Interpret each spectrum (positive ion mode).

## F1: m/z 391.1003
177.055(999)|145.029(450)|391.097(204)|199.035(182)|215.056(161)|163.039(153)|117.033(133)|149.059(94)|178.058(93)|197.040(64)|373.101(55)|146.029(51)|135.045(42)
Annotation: Ion formula C17H20NaO9+; adduct and structure open. Confidence 0.98. It comes off at 148 s.
Fragment ions: 117.033 C8H5O+; 145.029 C9H5O2+; 149.059 C9H9O2+; 163.039 C9H7O3+; 177.055 C10H9O3+; 199.035 C10H8NaO3+; 215.056 C9H11O6+; 391.097 precursor

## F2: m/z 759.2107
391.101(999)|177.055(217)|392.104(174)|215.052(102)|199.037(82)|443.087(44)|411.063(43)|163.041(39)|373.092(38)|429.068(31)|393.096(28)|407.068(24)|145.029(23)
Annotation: Ion formula C34H40NaO18+; adduct and structure open. Confidence 0.97. It comes off at 150 s.
Fragment ions: 177.055 C10H9O3+; 199.037 C10H8NaO3+; 215.052 C7H12NaO6+; 443.087 C11H23O18+

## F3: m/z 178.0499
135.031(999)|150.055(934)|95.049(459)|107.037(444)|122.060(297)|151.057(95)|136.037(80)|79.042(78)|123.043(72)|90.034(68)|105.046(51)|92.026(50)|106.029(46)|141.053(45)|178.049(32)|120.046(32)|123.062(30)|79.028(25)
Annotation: Ion formula C9H8NO3+; adduct and structure open. Confidence 1.00. It comes off at 184 s.
Fragment ions: 90.034 C6H4N+; 95.049 C6H7O+; 106.029 C6H4NO+; 107.037 C6H5NO+•; 122.060 C7H8NO+; 135.031 C7H5NO2+•; 150.055 C8H8NO2+; 178.049 precursor

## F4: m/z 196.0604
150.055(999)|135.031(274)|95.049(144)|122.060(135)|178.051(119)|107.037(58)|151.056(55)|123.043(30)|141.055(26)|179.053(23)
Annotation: Ion C9H10NO4+, likely [M+H]+ of C9H9NO4; structure open. Confidence 0.98. It comes off at 185 s.
Ranked candidates for C9H9NO4 [M+H]+: 2-Hydroxy-7-methoxy-2H-1,4-benzoxazin-3(4H)-one, COc1ccc2c(c1)OC(O)C(=O)N2 (29%); something else (71%)
Fragment ions: 95.049 C6H7O+; 122.060 C7H8NO+; 135.031 C7H5NO2+•; 150.055 C8H8NO2+; 178.051 C9H8NO3+

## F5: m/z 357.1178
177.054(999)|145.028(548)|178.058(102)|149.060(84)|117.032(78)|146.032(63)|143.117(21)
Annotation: Ion C16H21O9+, likely [M+H]+ of C16H20O9; structure open. Likely class: Cinnamic acids and derivatives. Confidence 0.99. It comes off at 199 s.
Ranked candidates for C16H20O9 [M+H]+: Feruloyl Hexoside, COc1cc(C=CC(=O)OC2OC(CO)C(O)C(O)C2O)ccc1O (20%); HY-N2723, COc1cc(C=CC(=O)OCC2OC(O)C(O)C(O)C2O)ccc1O (8%); something else (72%)
Fragment ions: 145.028 C9H5O2+; 149.060 C9H9O2+; 177.054 C10H9O3+

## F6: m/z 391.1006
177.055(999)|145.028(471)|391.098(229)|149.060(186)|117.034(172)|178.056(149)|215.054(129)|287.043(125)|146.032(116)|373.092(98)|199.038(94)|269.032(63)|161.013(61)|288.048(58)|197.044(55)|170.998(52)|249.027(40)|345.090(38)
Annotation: Tentative: 3-O-Feruloylquinic acid (C17H20O9, [M+Na]+), COc1cc(C=CC(=O)OC2CC(O)(C(=O)O)CC(O)C2O)ccc1O, or a close isomer. The spectrum does not separate it from 4-Feruloylquinic acid (COc1cc(C=CC(=O)OC2C(O)CC(O)(C(=O)O)CC2O)ccc1O). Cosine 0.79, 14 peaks. It comes off at 203 s.
Fragment ions: 117.034 C8H5O+; 145.028 C9H5O2+; 149.060 C9H9O2+; 177.055 C10H9O3+; 197.044 C9H9O5+; 199.038 C12H7O3+; 215.054 C9H11O6+; 391.098 precursor

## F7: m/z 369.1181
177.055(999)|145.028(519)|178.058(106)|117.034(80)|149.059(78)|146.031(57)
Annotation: Level 2: 4-Feruloylquinic acid | C17H20O9 | [M+H]+ | COc1cc(C=CC(=O)OC2C(O)CC(O)(C(=O)O)CC2O)ccc1O Alternative with the same formula: 3-O-Feruloylquinic acid (COc1cc(C=CC(=O)OC2CC(O)(C(=O)O)CC(O)C2O)ccc1O). It comes off at 206 s.
Fragment ions: 117.034 C8H5O+; 145.028 C9H5O2+; 149.059 C9H9O2+; 177.055 C10H9O3+

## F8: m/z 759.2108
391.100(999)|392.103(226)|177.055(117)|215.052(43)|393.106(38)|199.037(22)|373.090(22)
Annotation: Ion formula C34H40NaO18+; adduct and structure open. Confidence 0.97. It comes off at 206 s.
Fragment ions: 177.055 C10H9O3+; 215.052 C7H12NaO6+

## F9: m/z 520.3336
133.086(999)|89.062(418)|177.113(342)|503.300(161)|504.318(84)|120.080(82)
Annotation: C22H46O12, seen as [M+NH4]+; assigned to undecaethylene glycol, OCCOCCOCCOCCOCCOCCOCCOCCOCCOCCOCCO. Confidence 0.93. It comes off at 224 s.
Ranked candidates for C22H46O12 [M+NH4]+: undecaethylene glycol, OCCOCCOCCOCCOCCOCCOCCOCCOCCOCCOCCO (93%); something else (7%)
Fragment ions: 133.086 C6H13O3+; 177.113 C8H17O4+

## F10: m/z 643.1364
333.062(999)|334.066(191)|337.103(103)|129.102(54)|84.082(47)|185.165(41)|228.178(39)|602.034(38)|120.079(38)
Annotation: Ion formula C24H28N8NaO8S2+; adduct and structure open. Confidence 0.98. It comes off at 265 s.
Fragment ions: 129.102 C6H13N2O+; 185.165 C10H21N2O+

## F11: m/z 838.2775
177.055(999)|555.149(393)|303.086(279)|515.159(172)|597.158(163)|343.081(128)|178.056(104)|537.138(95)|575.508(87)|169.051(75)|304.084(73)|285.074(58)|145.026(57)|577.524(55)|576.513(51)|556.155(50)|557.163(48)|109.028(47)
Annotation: Ion C38H48NO20+, likely [M+NH4]+ of C38H44O20; structure open. Confidence 1.00. It comes off at 315 s.
Ranked candidates for C38H44O20 [M+NH4]+: COc1cc(C=CC(=O)OCC2OC(COC(C)=O)(OC3OC(COC(C)=O)C(O)C(O)C3OC(C)=O)C(OC(=O)C=Cc3ccc(O)c(OC)c3)C2O)ccc1O (18%); COc1cc(C=CC(=O)OCC2OC(COC(C)=O)(OC3OC(COC(C)=O)C(O)C(O)C3O)C(OC(=O)C=Cc3ccc(O)c(OC)c3)C2OC(C)=O)ccc1O (10%); Smiglaside C (Not validated), COc1cc(C=CC(=O)OCC2OC(CO)(OC3OC(COC(C)=O)C(OC(C)=O)C(O)C3OC(C)=O)C(OC(=O)C=Cc3ccc(O)c(OC)c3)C2O)ccc1O (8%); something else (64%)
Fragment ions: 109.028 C6H5O2+; 177.055 C10H9O3+; 285.074 C16H13O5+; 303.086 C16H15O6+; 343.081 C18H15O7+; 515.159 C19H31O16+; 537.138 C28H25O11+; 555.149 C28H27O12+; 557.163 C28H29O12+; 597.158 C30H29O13+

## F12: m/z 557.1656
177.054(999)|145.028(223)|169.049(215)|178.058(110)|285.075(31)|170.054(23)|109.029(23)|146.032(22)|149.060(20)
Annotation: Ion formula C28H29O12+; adduct and structure open. Confidence 0.91. It comes off at 333 s.
Fragment ions: 145.028 C9H5O2+; 169.049 C8H9O4+; 177.054 C10H9O3+

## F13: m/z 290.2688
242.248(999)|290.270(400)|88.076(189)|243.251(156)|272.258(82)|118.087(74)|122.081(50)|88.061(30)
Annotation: Ion C16H36NO3+, likely [M+H]+ of C16H35NO3; structure open. Confidence 0.81. It comes off at 350 s.
Ranked candidates for C16H35NO3 [M+H]+: N,N-bis(2-hydroxyethyl)dodecan-1-amine oxide, CCCCCCCCCCCC[N+]([O-])(CCO)CCO (46%); something else (54%)
Fragment ions: 88.076 C4H10NO+; 122.081 C4H12NO3+; 242.248 C15H32NO+; 272.258 C16H34NO2+; 290.270 precursor

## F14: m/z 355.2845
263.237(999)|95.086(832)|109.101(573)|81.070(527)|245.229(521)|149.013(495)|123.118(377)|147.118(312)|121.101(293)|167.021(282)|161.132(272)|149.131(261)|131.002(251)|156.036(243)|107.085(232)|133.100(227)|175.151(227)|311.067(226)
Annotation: Tentative: MG 18:2 (C21H38O4, [M+H]+). It comes off at 405 s.
Fragment ions: 81.070 C6H9+; 95.086 C7H11+; 107.085 C8H11+; 109.101 C8H13+; 121.101 C9H13+; 123.118 C9H15+; 147.118 C11H15+; 161.132 C12H17+; 263.237 C18H31O+

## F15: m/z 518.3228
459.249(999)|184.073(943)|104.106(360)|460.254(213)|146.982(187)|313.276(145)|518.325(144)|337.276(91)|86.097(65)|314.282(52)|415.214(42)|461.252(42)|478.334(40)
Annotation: Ion formula C24H50NNaO7P+; adduct and structure open. Confidence 1.00. It comes off at 424 s.
Fragment ions: 86.097 C5H12N+; 104.106 C5H14NO+; 146.982 C2H5NaO4P+; 459.249 C21H41NaO7P+; 518.325 precursor

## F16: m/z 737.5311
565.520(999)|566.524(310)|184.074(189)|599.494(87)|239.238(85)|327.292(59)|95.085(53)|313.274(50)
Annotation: Ion C39H78O10P+, likely [M+H]+ of C39H77O10P; structure open. Confidence 0.96. It comes off at 527 s.
Fragment ions: 95.085 C7H11+; 184.074 C9H12O4+•; 239.238 C16H31O+; 313.274 C19H37O3+; 565.520 C36H69O4+

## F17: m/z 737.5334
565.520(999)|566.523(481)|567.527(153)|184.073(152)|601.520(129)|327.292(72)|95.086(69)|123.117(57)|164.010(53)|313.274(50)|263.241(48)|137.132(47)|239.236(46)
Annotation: Ion C39H78O10P+, likely [M+H]+ of C39H77O10P; structure open. Likely class: Glycerophospholipids. Confidence 0.96. It comes off at 563 s.
Fragment ions: 95.086 C7H11+; 123.117 C9H15+; 137.132 C10H17+; 184.073 C9H12O4+•; 239.236 C16H31O+; 313.274 C19H37O3+; 565.520 C36H69O4+

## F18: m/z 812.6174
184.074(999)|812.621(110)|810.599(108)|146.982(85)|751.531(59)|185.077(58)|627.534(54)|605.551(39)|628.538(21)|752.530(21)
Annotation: Ion C46H87NO8P+, likely [M+H]+ of C46H86NO8P; structure open. Confidence 0.96. It comes off at 581 s.
Fragment ions: 184.074 C5H15NO4P+; 627.534 C41H71O4+; 812.621 precursor

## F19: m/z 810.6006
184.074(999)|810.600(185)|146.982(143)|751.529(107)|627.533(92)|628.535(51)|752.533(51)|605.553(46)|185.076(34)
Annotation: Ion formula C44H86NNaO8P+; adduct and structure open. Likely class: Glycerophospholipids. Confidence 0.95. It comes off at 588 s.
Fragment ions: 146.982 C2H5NaO4P+; 751.529 C41H77NaO8P+; 810.600 precursor

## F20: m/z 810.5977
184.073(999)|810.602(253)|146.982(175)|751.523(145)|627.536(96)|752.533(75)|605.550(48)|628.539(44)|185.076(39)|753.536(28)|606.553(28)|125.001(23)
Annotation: Ion formula C44H86NNaO8P+; adduct and structure open. Confidence 0.95. It comes off at 619 s.
Fragment ions: 146.982 C2H5NaO4P+; 751.523 C41H77NaO8P+; 810.602 precursor

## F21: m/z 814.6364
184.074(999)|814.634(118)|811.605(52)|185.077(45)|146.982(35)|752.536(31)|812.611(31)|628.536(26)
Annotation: Ion C46H89NO8P+, likely [M+H]+ of C46H88NO8P; structure open. Likely class: Glycerophospholipids. Confidence 0.98. It comes off at 620 s.
Fragment ions: 184.074 C5H15NO4P+; 814.634 precursor

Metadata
Source given for the study: food metagenome
MS platform: maXis
Preparation in this study: Food samples extracted following Global FoodOmics protocol; analysed by untargeted LC-MS/MS on a maXis qTOF instrument; injection volume and dilution vary.
Run details: material: baby corn
Study: GFOP - subsets - Qemistree
